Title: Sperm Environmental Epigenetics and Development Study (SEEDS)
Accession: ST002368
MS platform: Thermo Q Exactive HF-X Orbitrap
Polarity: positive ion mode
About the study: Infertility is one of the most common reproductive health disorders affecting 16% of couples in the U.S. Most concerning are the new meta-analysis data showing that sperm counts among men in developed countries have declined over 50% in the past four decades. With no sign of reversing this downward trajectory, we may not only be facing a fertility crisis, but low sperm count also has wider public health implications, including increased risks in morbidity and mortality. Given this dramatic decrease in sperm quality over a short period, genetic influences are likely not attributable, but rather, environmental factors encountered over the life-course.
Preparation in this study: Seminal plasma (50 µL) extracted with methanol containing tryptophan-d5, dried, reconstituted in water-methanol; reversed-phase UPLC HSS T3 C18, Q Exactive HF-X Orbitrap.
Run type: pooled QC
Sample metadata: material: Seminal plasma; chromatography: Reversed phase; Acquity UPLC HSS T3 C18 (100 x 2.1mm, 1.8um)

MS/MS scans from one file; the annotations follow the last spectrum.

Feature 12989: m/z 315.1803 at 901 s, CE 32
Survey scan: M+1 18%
abundant at m/z 89.0598 [C4H9O2+] 121.0649 [C8H9O+ loss of C8H18O5] 165.0912 [C10H13O2+ loss of C6H14O4].
less abundant at m/z 91.0541 [C7H7+] 93.0700 [C7H9+] 133.0860 [C6H13O3+ loss of C10H14O3] 147.0805 [C10H11O+ loss of C6H16O5] 209.1168 [C12H17O3+ loss of C4H10O3] 315.1802 [precursor].
low abundance at m/z 53.0389 103.0543 119.0493 177.1128.
Feature 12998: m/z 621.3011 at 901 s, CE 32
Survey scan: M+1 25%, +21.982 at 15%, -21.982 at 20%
abundant at m/z 176.9931 [C3H7NaO5P+] 203.0533 [C6H12NaO6+] 265.0090 [C6H11NaO8P+] 283.0194 [C6H13NaO9P+] 339.2888 [C21H39O3+] 441.2372 [C21H39NaO6P+ loss of C6H12O6] 459.2484 [C21H41NaO7P+ loss of C6H10O5].
less abundant at m/z 69.0291 69.0700 [C5H9+] 81.0700 [C6H9+] 83.0848 [C6H11+] 86.0958 95.0851 [C7H11+] 120.9677 [C2H2O4P+] 195.0055 302.7893 341.1418.
Feature 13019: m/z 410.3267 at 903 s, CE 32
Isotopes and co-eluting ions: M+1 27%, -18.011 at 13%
abundant at m/z 357.2788 [C24H37O2+ loss of 2 H2O + NH3].
less abundant at m/z 135.1170 [C10H15+] 215.1794 [C16H23+ loss of C8H21NO4] 247.1690 339.2686 [C24H35O+ loss of H9NO3] 408.1755.
low abundance at m/z 81.0699 [C6H9+] 95.0854 [C7H11+] 107.0857 [C8H11+] 109.1014 121.1017 [C9H13+] 147.1170 [C11H15+] 149.1331 [C11H17+] 161.1326 [C12H17+] 175.1471 189.1644 195.1386 [C12H19O2+] 201.1644 221.1552 243.2131 321.2579 [C24H33+ loss of H11NO4] 406.1615.
Feature 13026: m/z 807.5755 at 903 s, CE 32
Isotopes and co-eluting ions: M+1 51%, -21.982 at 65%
abundant at m/z 415.2818 [C24H40NaO4+].
Feature 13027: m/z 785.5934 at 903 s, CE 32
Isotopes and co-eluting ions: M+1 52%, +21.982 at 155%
abundant at m/z 357.2789 [C24H37O2+].
less abundant at m/z 135.1168 [C10H15+] 215.1797 [C16H23+] 339.2682 [C24H35O+].
low abundance at m/z 81.0697 95.0855 107.0856 109.1011 121.1016 147.1171 149.1325 [C11H17+] 161.1330 163.1478 175.1478 [C13H19+] 189.1641 195.1378 [C12H19O2+] 221.1533 [C14H21O2+] 229.1982 243.2129 247.1702 [C16H23O2+] 261.1841 321.2582 [C24H33+].
Feature 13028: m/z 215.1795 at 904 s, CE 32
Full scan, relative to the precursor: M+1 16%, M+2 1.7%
abundant at m/z 215.1796 [precursor].
less abundant at m/z 105.0699 [C8H9+ loss of C8H14] 107.0858 [C8H11+ loss of C8H12] 119.0857 [C9H11+ loss of C7H12] 121.1013 [C9H13+ loss of C7H10] 133.1014 [C10H13+ loss of C6H10] 145.1012 [C11H13+ loss of C5H10] 159.1169 [C12H15+ loss of C4H8] 173.1323 [C13H17+ loss of C3H6].
low abundance at m/z 67.0543 [C5H7+ loss of C11H16] 79.0540 [C6H7+ loss of C10H16] 81.0699 [C6H9+ loss of C10H14] 91.0544 [C7H7+ loss of C9H16] 93.0701 [C7H9+ loss of C9H14] 95.0856 [C7H11+ loss of C9H12] 109.1013 [C8H13+ loss of C8H10] 117.0701 [C9H9+ loss of C7H14] 123.1172 [C9H15+ loss of C7H8] 131.0855 [C10H11+ loss of C6H12] 135.1169 [C10H15+ loss of C6H8] 147.1173 [C11H15+ loss of C5H8] 187.1484 [C14H19+ loss of C2H4].
Feature 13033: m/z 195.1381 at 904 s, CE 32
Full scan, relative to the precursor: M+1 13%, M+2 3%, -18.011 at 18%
abundant at m/z 81.0700 [C6H9+ loss of C6H10O2] 135.1169 [C10H15+ loss of C2H4O2] 177.1276 [C12H17O+ loss of H2O] 195.1395 [precursor].
less abundant at m/z 93.0700 [C7H9+ loss of C5H10O2] 95.0856 [C7H11+ loss of C5H8O2] 105.9352 107.0857 [C8H11+ loss of C4H8O2] 133.1014 [C10H13+ loss of C2H6O2] 134.9587 135.0838 149.1324 [C11H17+ loss of CH2O2] 149.9608 159.1170 [C12H15+ loss of 2 H2O].
low abundance at m/z 79.0549 101.0602 104.9488 106.9640 121.0655 121.1022 [C9H13+ loss of C3H6O2] 153.0919 181.0716.
Feature 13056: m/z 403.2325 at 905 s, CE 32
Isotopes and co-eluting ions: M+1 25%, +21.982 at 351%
abundant at m/z 89.0598 [C4H9O2+] 121.0649 [C8H9O+] 129.0183 [C5H5O4+] 133.0859 [C6H13O3+] 157.0133 [C6H5O5+] 165.0912 [C10H13O2+] 185.0809 [C9H13O4+].
less abundant at m/z 91.0544 [C7H7+] 93.0699 [C7H9+] 139.0025 147.0799 [C10H11O+] 209.1169 [C12H17O3+ loss of C8H18O5] 217.0349 [C8H9O7+ loss of C12H26O] 259.1541 [C13H23O5+ loss of C7H12O3].
low abundance at m/z 53.0392 57.0705 87.0445 103.0545 111.0081 [C5H3O3+] 119.0494 177.1110 213.0769 [C10H13O5+ loss of C10H22O3].
Feature 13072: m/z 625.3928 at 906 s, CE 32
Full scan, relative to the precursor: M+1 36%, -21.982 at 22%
abundant at m/z 625.3925 [precursor].
low abundance at m/z 111.0417 [C4H8NaO2+] 127.0366 [C4H8NaO3+] 141.0522 [C5H10NaO3+] 155.0681 [C6H12NaO3+] 171.0630 [C6H12NaO4+] 185.0790 [C7H14NaO4+] 199.0942 [C8H16NaO4+] 215.0897 [C8H16NaO5+] 243.1206 [C10H20NaO5+] 259.1157 [C10H20NaO6+] 271.1512 [C12H24NaO5+] 287.1463 [C12H24NaO6+] 303.1420 [C12H24NaO7+] 347.1676 [C14H28NaO8+] 375.1991 [C16H32NaO8+] 391.1956 513.2667 [C24H42NaO10+ loss of C8H16] 553.2988 [C27H46NaO10+ loss of C5H12].
Feature 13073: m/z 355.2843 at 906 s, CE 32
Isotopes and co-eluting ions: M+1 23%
abundant at m/z 71.0857 [C5H11+] 81.0701 [C6H9+] 95.0857 [C7H11+] 155.1433 [C10H19O+] 355.2857 [precursor].
less abundant at m/z 57.0702 [C4H9+] 67.0544 [C5H7+] 69.0701 [C5H9+] 83.0856 [C6H11+] 85.1013 [C6H13+] 93.0703 [C7H9+] 97.1015 [C7H13+] 109.1015 [C8H13+] 111.1173 [C8H15+] 121.1013 [C9H13+] 123.1166 [C9H15+] 137.1322 [C10H17+] 245.2254 253.2534 [C17H33O+ loss of C4H6O3] 263.2378 [C18H31O+ loss of C3H8O3] 281.2481 [C18H33O2+ loss of C3H6O2] 299.2579 [C18H35O3+ loss of C3H4O].
Feature 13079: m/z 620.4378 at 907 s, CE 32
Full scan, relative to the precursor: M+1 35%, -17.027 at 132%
abundant at m/z 57.0702 [C4H9+] 89.0598 [C4H9O2+] 121.0649 [C8H9O+] 133.0860 [C6H13O3+] 177.1117 [C8H17O4+] 233.1899 [C16H25O+] 277.2160 [C18H29O2+].
less abundant at m/z 87.0442 [C4H7O2+] 131.0702 [C6H11O3+] 147.0807 [C10H11O+] 149.0962 [C10H13O+] 165.0911 [C10H13O2+] 175.0953 191.1072 [C12H15O2+] 209.1175 [C12H17O3+] 221.1382 [C10H21O5+] 259.2061 [C18H27O+] 321.2422 [C20H33O3+] 491.2849 [C24H43O10+ loss of C8H19N] 603.4108 [C32H59O10+ loss of NH3] 620.4380 [precursor].
low abundance at m/z 211.1323 [C12H19O3+].
Feature 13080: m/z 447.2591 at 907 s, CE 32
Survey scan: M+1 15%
abundant at m/z 89.0598 [C4H9O2+] 121.0649 [C8H9O+] 133.0860 [C6H13O3+] 165.0912 [C10H13O2+].
less abundant at m/z 87.0440 [C4H7O2+] 91.0540 [C7H7+] 93.0699 [C7H9+] 147.0804 [C10H11O+] 177.1124 [C8H17O4+] 209.1178 [C12H17O3+].
low abundance at m/z 80.9477 103.0545 [C8H7+] 119.0490 121.0448 337.2032.
Feature 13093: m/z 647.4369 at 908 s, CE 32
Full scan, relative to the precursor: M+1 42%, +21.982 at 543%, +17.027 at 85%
abundant at m/z 57.0702 [C4H9+] 89.0598 [C4H9O2+] 121.0650 [C8H9O+] 133.0860 [C6H13O3+] 233.1902 [C16H25O+] 277.2161 [C18H29O2+].
less abundant at m/z 87.0441 [C4H7O2+] 131.0703 [C6H11O3+] 147.0806 [C10H11O+] 149.0965 [C10H13O+] 165.0911 [C10H13O2+] 177.1116 [C8H17O4+] 321.2430 [C20H33O3+].
low abundance at m/z 93.0699 119.0855 135.0811 163.1110 175.0953 191.1061 [C12H15O2+] 209.1171 [C12H17O3+] 221.1388 259.2065 [C18H27O+].
Feature 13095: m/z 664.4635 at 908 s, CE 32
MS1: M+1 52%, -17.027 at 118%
abundant at m/z 57.0702 [C4H9+] 89.0598 [C4H9O2+] 121.0649 [C8H9O+] 133.0860 [C6H13O3+] 177.1117 [C8H17O4+] 233.1901 277.2162 [C18H29O2+].
less abundant at m/z 87.0442 [C4H7O2+] 131.0705 [C6H11O3+] 147.0806 [C10H11O+] 149.0967 [C10H13O+] 165.0911 [C10H13O2+] 175.0957 [C8H15O4+] 209.1175 [C12H17O3+] 221.1384 [C10H21O5+] 321.2426 [C20H33O3+] 535.3118 647.4366 [C34H63O11+ loss of NH3] 664.4658 [precursor].
low abundance at m/z 163.1116 [C11H15O+] 191.1064 [C12H15O2+] 259.2055.
Feature 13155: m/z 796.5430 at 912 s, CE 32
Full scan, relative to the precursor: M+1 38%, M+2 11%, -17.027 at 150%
abundant at m/z 57.0702 [C4H9+] 87.0442 [C4H7O2+] 89.0598 [C4H9O2+] 133.0859 [C6H13O3+] 177.1117 [C8H17O4+] 233.1898 [C16H25O+] 277.2156 [C18H29O2+].
less abundant at m/z 121.0647 [C8H9O+] 131.0703 [C6H11O3+] 147.0802 [C10H11O+] 149.0966 [C10H13O+] 165.0911 [C10H13O2+] 175.0960 [C8H15O4+] 221.1385 [C10H21O5+] 259.2057 [C18H27O+] 321.2431 [C20H33O3+] 779.5082 796.5441 [precursor].
low abundance at m/z 191.1057 211.1322 219.1246 303.2339.
Feature 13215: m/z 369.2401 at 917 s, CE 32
abundant at m/z 81.0700 [C6H9+] 95.0856 [C7H11+] 109.1012 [C8H13+] 123.1170 [C9H15+] 133.1014 [C10H13+] 135.1169 [C10H15+] 147.1168 [C11H15+] 149.1326 [C11H17+] 161.1327 [C12H17+] 175.1480 [C13H19+ loss of C9H15NaO3] 215.1792 [C16H23+ loss of C6H11NaO3] 369.2410 [precursor].
less abundant at m/z 69.0700 [C5H9+] 83.0854 [C6H11+] 93.0700 [C7H9+] 97.1013 [C7H13+] 105.0699 [C8H9+] 107.0854 [C8H11+] 119.0858 [C9H11+] 121.1014 [C9H13+] 189.1637 [C14H21+ loss of C8H13NaO3] 243.2114 [C18H27+ loss of C4H7NaO3].
Feature 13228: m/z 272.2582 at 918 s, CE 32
abundant at m/z 220.8837 244.2635 [C15H34NO+ loss of CO] 254.2473 [C16H32NO+ loss of H2O] 272.2595 [precursor].
less abundant at m/z 51.9404 57.0703 [C4H9+] 62.0602 [C2H8NO+] 67.9351 71.0855 [C5H11+] 72.0444 [C3H6NO+] 85.1012 [C6H13+ loss of C10H21NO2] 201.8657 202.8748 203.8835 218.8689 219.8760.
low abundance at m/z 102.9480 105.0340 212.9735 213.9396 226.2536 [C15H32N+ loss of CH2O2] 234.8991.
Feature 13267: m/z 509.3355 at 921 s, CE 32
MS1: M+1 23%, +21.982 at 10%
abundant at m/z 184.0736 [C5H15NO4P+].
less abundant at m/z 86.0964 [C5H12N+] 125.0000 [C2H6O4P+].
Feature 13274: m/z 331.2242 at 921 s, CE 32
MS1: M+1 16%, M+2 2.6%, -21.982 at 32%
abundant at m/z 331.2238 [precursor].
low abundance at m/z 57.0701 [C4H9+] 98.9839 176.9877 269.9696 285.1748 296.9545 303.1820.
Feature 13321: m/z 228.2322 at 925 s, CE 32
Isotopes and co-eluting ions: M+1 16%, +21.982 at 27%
abundant at m/z 228.2323 [precursor].
less abundant at m/z 60.0446 [C2H6NO+ loss of C12H24].
low abundance at m/z 57.0539 57.0608 57.0701 [C4H9+ loss of C10H21NO] 71.0857 [C5H11+ loss of C9H19NO] 85.1011 [C6H13+ loss of C8H17NO] 95.0854 [C7H11+ loss of C7H19NO] 109.1010 [C8H13+ loss of C6H17NO] 168.9251 175.1489 185.9278 186.9356 203.9386.

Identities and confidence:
12989 (315.1803): The ion is C16H27O6+. May be an in-source fragment.
12998 (621.3011): C27H51NaO12P+; most likely C27H51O12P as [M+Na]+. No structure assigned. Estimated probability 0.99.
13019 (410.3267): [M+NH4]+ of C24H40O4: ChenoDeoxyCholic acid, CC(CCC(=O)O)C1CCC2C3C(O)CC4CC(O)CCC4(C)C3CCC12C, or an isomer much like it. Class: Steroids and steroid derivatives.
Possible structures for C24H40O4 [M+NH4]+ (probability): Deoxycholic acid, CC(CCC(=O)O)C1CCC2C3CCC4CC(O)CCC4(C)C3CC(O)C12C 30%; ChenoDeoxyCholic acid, CC(CCC(=O)O)C1CCC2C3C(O)CC4CC(O)CCC4(C)C3CCC12C 11%; Hyodeoxycholic acid, CC(CCC(=O)O)C1CCC2C3CC(O)C4CC(O)CCC4(C)C3CCC12C 9%; 11beta,12beta-Dihydroxy-5beta-cholan-24-oic Acid, CC(CCC(=O)O)C1CCC2C3CCC4CCCCC4(C)C3C(O)C(O)C12C 5%; CC(CCC(=O)O)C1CCC2C3CCC4CC(O)CCC4(C)C3C(O)CC12C 5%; other 40%
13026 (807.5755): The ion is C48H80NaO8+. This ion alone may not settle the call. Estimated probability 0.97.
13027 (785.5934): The ion is C48H81O8+. Class: Steroids and steroid derivatives.
Possible structures for C24H40O4 [2M+H]+ (probability): Deoxycholic acid, CC(CCC(=O)O)C1CCC2C3CCC4CC(O)CCC4(C)C3CC(O)C12C 30%; ChenoDeoxyCholic acid, CC(CCC(=O)O)C1CCC2C3C(O)CC4CC(O)CCC4(C)C3CCC12C 14%; Hyodeoxycholic acid, CC(CCC(=O)O)C1CCC2C3CC(O)C4CC(O)CCC4(C)C3CCC12C 7%; 1beta,3alpha-Dihydroxy-5beta-cholan-24-oic Acid, CC(CCC(=O)O)C1CCC2C3CCC4CC(O)CC(O)C4(C)C3CCC12C 4%; CC(CCC(=O)O)C1CCC2C3CCC4CC(O)CCC4(C)C3C(O)CC12C 4%; other 41%
13028 (215.1795): The ion is C16H23+.
13033 (195.1381): The ion is C12H19O2+.
13056 (403.2325): The ion is C20H35O8+.
13072 (625.3928): C32H58NaO10+; most likely C32H58O10 as [M+Na]+. No structure assigned. Estimated probability 0.94.
Possible structures for C32H58O10 [M+Na]+ (probability): Igepal CA, CC(C)(C)CC(C)(C)c1ccc(OCCOCCOCCOCCOCCOCCOCCOCCOCCO)cc1 48%; CCCCCCCCc1ccccc1OCCOCCOCCOCCOCCOCCOCCOCCOCCO 4%; other 48%
13073 (355.2843): The ion is C21H39O4+.
13079 (620.4378): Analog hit: Nonoxynol-9 | CCCCCCCCCc1ccc(OCCOCCOCCOCCOCCOCCOCCOCCOCCO)cc1 | [M+NH4]+ | delta -14.0157 | -CH2. (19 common, 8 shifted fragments) Formula C32H58O10, [M+NH4]+. Reads as one CH2 fewer (demethylated form or lower homolog). The scaffold is a hypothesis.
13080 (447.2591): The ion is C22H39O9+. Estimated probability 0.99.
13093 (647.4369): C34H63O11+; most likely C34H62O11 as [M+H]+. No structure assigned. Estimated probability 0.93.
Possible structures for C34H62O11 [M+H]+ (probability): Oxtoxynol-10, CC(C)(C)CC(C)(C)c1ccc(OCCOCCOCCOCCOCCOCCOCCOCCOCCOCCO)cc1 46%; other 54%
13095 (664.4635): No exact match. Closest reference: Nonoxynol-9, CCCCCCCCCc1ccc(OCCOCCOCCOCCOCCOCCOCCOCCOCCO)cc1 ([M+NH4]+ 634.4525), shifted by +30.0106 (+CH2O). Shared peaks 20, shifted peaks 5. Ion C34H66NO11+, neutral C34H62O11. The link is tentative.
13155 (796.5430): C40H78NO14+; most likely C40H74O14 as [M+NH4]+. No structure assigned.
Possible structures for C40H74O14 [M+NH4]+ (probability): Triton X-100.13, CC(C)(C)CC(C)(C)c1ccc(OCCOCCOCCOCCOCCOCCOCCOCCOCCOCCOCCOCCOCCO)cc1 48%; CCCCCCCCc1ccc(OCCOCCOCCOCCOCCOCCOCCOCCOCCOCCOCCOCCOCCO)cc1 15%; other 37%
13215 (369.2401): C22H34NaO3+; most likely C22H34O3 as [M+Na]+. No structure assigned. Estimated probability 0.94.
Possible structures for C22H34O3 [M+Na]+ (probability): 3Beta-Hydroxy-23,24-Bisnorchol-5-Enic Acid, CC(C(=O)O)C1CCC2C3CC=C4CC(O)CCC4(C)C3CCC12C 12%; Androstanolone propionate, CCC(=O)OC1CCC2C3CCC4CC(=O)CCC4(C)C3CCC12C 7%; COC(=O)CC1CCC2C3CC=C4CC(O)CCC4(C)C3CCC12C 5%; other 76%
13228 (272.2582): The ion is C16H34NO2+. Estimated probability 0.95.
13267 (509.3355): The ion is C24H50N2O7P+.
Possible structures for C24H49N2O7P [M+H]+ (probability): CCCCCCCCCCCCCCCC(=O)NC(COP(=O)([O-])OCC[N+](C)(C)C)C(=O)O 14%; other 86%
13274 (331.2242): The ion is C19H32NaO3+. This ion alone may not settle the call.
13321 (228.2322): C14H30NO+; most likely C14H29NO as [M+H]+. No structure assigned.
Possible structures for C14H29NO [M+H]+ (probability): N-dodecylacetamide, CCCCCCCCCCCCNC(C)=O 33%; other 67%
